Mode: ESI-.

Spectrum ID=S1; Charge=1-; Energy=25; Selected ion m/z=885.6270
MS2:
{112.9838, 100} C2H2NaO4-
{168.0403, 2}
{303.2297, 2}
{305.2458, 3}
{646.8077, 3}
{757.6176, 16} C43H86N2O6P- (loss of C3H5NaO4)
END
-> The ion is C46H91N2NaO10P-. This ion alone may not settle the call. (p = 0.92). Elutes at 717 s.

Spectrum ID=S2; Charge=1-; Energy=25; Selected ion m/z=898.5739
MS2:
{112.9838, 100} C2H2NaO4-
END
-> The ion is C46H86NNaO12P-. This ion alone may not settle the call. (p = 0.97). Elutes at 625 s.

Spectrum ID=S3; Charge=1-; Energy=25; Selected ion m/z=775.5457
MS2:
{150.1150, 3}
{152.9941, 10} C3H6O5P-
{168.0421, 4}
{171.0041, 5} C3H8O6P-
{255.2309, 8} C16H31O2-
{281.2467, 100} C18H33O2-
{283.2624, 37} C18H35O2-
{309.2786, 23}
{419.2504, 4}
{511.2969, 5}
{517.2386, 3}
{715.5739, 25}
{747.9910, 4}
{775.5451, 76} C42H80O10P- (precursor)
END
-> phosphatidylglycerol (or its isomer BMP); PG 18:0_18:1; C42H81O10P; [M-H]-. Elutes at 619 s.

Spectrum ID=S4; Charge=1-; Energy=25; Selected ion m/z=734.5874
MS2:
{112.9838, 100} C2H2NaO4-
{227.1640, 3}
{550.2836, 2}
END
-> The ion is C42H81NNaO7-. This ion alone may not settle the call. (p = 0.96). Elutes at 832 s.

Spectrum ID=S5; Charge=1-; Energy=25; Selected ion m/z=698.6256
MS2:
{104.9550, 3}
{110.9339, 3}
{144.8912, 3}
{166.8832, 3}
{261.2220, 3}
{267.2310, 11} C17H31O2-
{352.3565, 5} C23H46NO-
{353.3406, 12} C23H45O2-
{396.3821, 23} C25H50NO2-
{408.3817, 17} C26H50NO2-
{616.6054, 4}
{652.6207, 100} C41H82NO4- (loss of CH2O2)
END
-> The ion is C42H84NO6-. (p = 1.00). Elutes at 829 s.

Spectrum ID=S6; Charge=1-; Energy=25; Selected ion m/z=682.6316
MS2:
{97.1109, 8}
{147.0652, 8} C6H11O4-
{236.8387, 10}
{274.9012, 12}
{326.9038, 10}
{414.9199, 9}
{636.6251, 100} C41H82NO3- (loss of CH2O2)
END
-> The ion is C42H84NO5-. Likely class: Sphingolipids. (p = 0.98). Elutes at 883 s.

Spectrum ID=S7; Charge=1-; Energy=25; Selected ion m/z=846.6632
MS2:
{89.0228, 51} C3H5O3-
{101.0226, 49}
{113.0227, 22} C5H5O3-
{119.0331, 36} C4H7O4-
{143.0334, 12} C6H7O4-
{149.0434, 8} C5H9O5-
{179.0544, 21} C6H11O6-
{181.0495, 9} C9H9O4-
{199.0078, 8} C4H7O9-
{230.9126, 7}
{271.2550, 9}
{302.0454, 8}
{303.2293, 34}
{339.3250, 12} C22H43O2-
{367.9536, 8}
{394.3665, 42} C25H48NO2-
{638.6075, 62}
{778.5676, 13}
{800.6562, 100} C46H90NO9- (loss of CH2O2)
END
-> The ion is C47H92NO11-. Likely class: Fatty Acyls. (p = 0.92). Elutes at 741 s.

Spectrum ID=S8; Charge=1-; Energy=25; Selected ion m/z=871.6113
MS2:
{112.9838, 100} C2H2NaO4-
{297.2787, 2}
{305.2467, 6} C20H33O2-
{306.2493, 4}
{743.6028, 17} C42H84N2O6P- (loss of C3H5NaO4)
{811.6015, 4}
END
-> The ion is C45H89N2NaO10P-. This ion alone may not settle the call. (p = 0.94). Elutes at 677 s.

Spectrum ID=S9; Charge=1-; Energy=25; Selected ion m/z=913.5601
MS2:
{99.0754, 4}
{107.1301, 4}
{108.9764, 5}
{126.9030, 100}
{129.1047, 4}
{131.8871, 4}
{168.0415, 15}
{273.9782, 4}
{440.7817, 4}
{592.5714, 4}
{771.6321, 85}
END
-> No annotation. Elutes at 750 s.

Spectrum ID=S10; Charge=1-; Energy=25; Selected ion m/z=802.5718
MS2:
{146.1129, 4}
{207.8562, 4}
{229.1928, 5}
{255.2302, 5} C16H31O2-
{279.2307, 12} C18H31O2-
{283.2401, 47} C21H31-
{327.2305, 100} C22H31O2-
{392.3800, 5}
{474.3319, 8} C25H49NO5P-
{492.3416, 34} C25H51NO6P-
{742.5416, 5}
{802.5705, 44} C47H81NO7P- (precursor)
END
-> C47H81NO7P-; most likely C47H82NO7P as [M-H]-. No structure assigned. (p = 0.99). Elutes at 714 s.

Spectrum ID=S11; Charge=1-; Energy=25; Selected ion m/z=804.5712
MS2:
{75.0251, 14}
{168.0411, 19} C4H11NO4P-
{255.2309, 35} C16H31O2-
{281.2460, 100} C18H33O2-
{416.9808, 18}
{743.6035, 28}
{744.5728, 60}
END
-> Lipid PC 34:1 (C42H82NO8P, [M+HCOO]-); chains and positions are not fixed. (p = 0.92). Elutes at 695 s.

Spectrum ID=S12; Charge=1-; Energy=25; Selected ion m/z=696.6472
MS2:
{124.9451, 6}
{145.8116, 5}
{229.1637, 8}
{392.3887, 15}
{650.6420, 100} C42H84NO3- (loss of CH2O2)
END
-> The ion is C43H86NO5-. (p = 1.00). Elutes at 906 s.

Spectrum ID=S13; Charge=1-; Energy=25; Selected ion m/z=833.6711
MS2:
{78.9573, 2}
{85.9604, 3}
{168.0411, 13} C4H11NO4P-
{773.6499, 100} C44H90N2O6P- (loss of C2H4O2)
END
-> [M+HCOO]- of SM 40:0;O2, C45H93N2O6P (rule-based lipid annotation). Elutes at 776 s.

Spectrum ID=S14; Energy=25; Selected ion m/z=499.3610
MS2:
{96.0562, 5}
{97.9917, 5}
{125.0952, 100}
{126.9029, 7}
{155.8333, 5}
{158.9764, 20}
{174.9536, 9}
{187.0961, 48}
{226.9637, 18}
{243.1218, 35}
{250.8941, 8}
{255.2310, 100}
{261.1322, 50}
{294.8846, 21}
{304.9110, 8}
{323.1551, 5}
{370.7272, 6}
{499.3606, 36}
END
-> No annotation. Elutes at 807 s.

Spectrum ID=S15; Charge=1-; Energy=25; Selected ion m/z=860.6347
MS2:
{78.9573, 4}
{161.8170, 3}
{168.0403, 9}
{201.0973, 3}
{255.2317, 14} C16H31O2-
{255.2585, 3}
{283.2625, 38} C18H35O2-
{309.2373, 6}
{309.2776, 100} C20H37O2-
{317.3396, 3}
{337.3089, 7} C22H41O2-
{508.3381, 4} C25H51NO7P-
{704.1675, 3}
{799.6504, 13}
{800.6169, 68}
END
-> The ion is C47H91NO10P-. Likely class: Glycerophospholipids. (p = 0.96). Elutes at 740 s.

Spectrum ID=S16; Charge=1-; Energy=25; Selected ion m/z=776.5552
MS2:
{259.2405, 3}
{285.2562, 5} C21H33-
{303.2304, 24} C20H31O2-
{327.2286, 2}
{329.2462, 100} C22H33O2-
{329.2921, 2}
{357.2790, 9}
{446.3009, 5} C23H45NO5P-
{464.3118, 15} C23H47NO6P-
{490.3283, 3}
{776.5549, 34} C45H79NO7P- (precursor)
END
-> C45H79NO7P-; most likely C45H80NO7P as [M-H]-. No structure assigned. Likely class: Glycerophospholipids. (p = 0.95). Elutes at 668 s.

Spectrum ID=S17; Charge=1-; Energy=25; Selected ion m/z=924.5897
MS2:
{112.9837, 100} C2H2NaO4-
{305.2460, 3}
END
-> The ion is C48H88NNaO12P-. This ion alone may not settle the call. (p = 0.97). Elutes at 643 s.

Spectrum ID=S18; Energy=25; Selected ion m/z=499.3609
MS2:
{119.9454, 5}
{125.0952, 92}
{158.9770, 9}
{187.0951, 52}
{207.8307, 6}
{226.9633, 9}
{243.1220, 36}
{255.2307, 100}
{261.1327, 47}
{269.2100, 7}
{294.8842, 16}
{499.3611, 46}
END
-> Not annotated. Elutes at 770 s.

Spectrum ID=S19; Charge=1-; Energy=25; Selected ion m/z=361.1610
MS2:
{85.8765, 9}
{125.8410, 8}
{129.8618, 9}
{168.0161, 9}
{220.1451, 10}
{221.1531, 55} C14H21O2- (loss of C4H5NaO4)
{226.8182, 26}
{236.1036, 100} C13H16O4-•
{293.1750, 61}
{361.1615, 20} C18H26NaO6- (precursor)
END
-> C18H26NaO6-; most likely C17H26O4 as [M-H+HCOONa]-. No structure assigned. This ion alone may not settle the call. (p = 0.91). Elutes at 990 s.

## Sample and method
Source: Mus musculus
MS platform: Thermo Q Exactive Plus Orbitrap
Time: 16 weeks
Method: negative mode, reversed phase C18
Genotype: wild type
Material: liver
Treatment: high-fat diet
Run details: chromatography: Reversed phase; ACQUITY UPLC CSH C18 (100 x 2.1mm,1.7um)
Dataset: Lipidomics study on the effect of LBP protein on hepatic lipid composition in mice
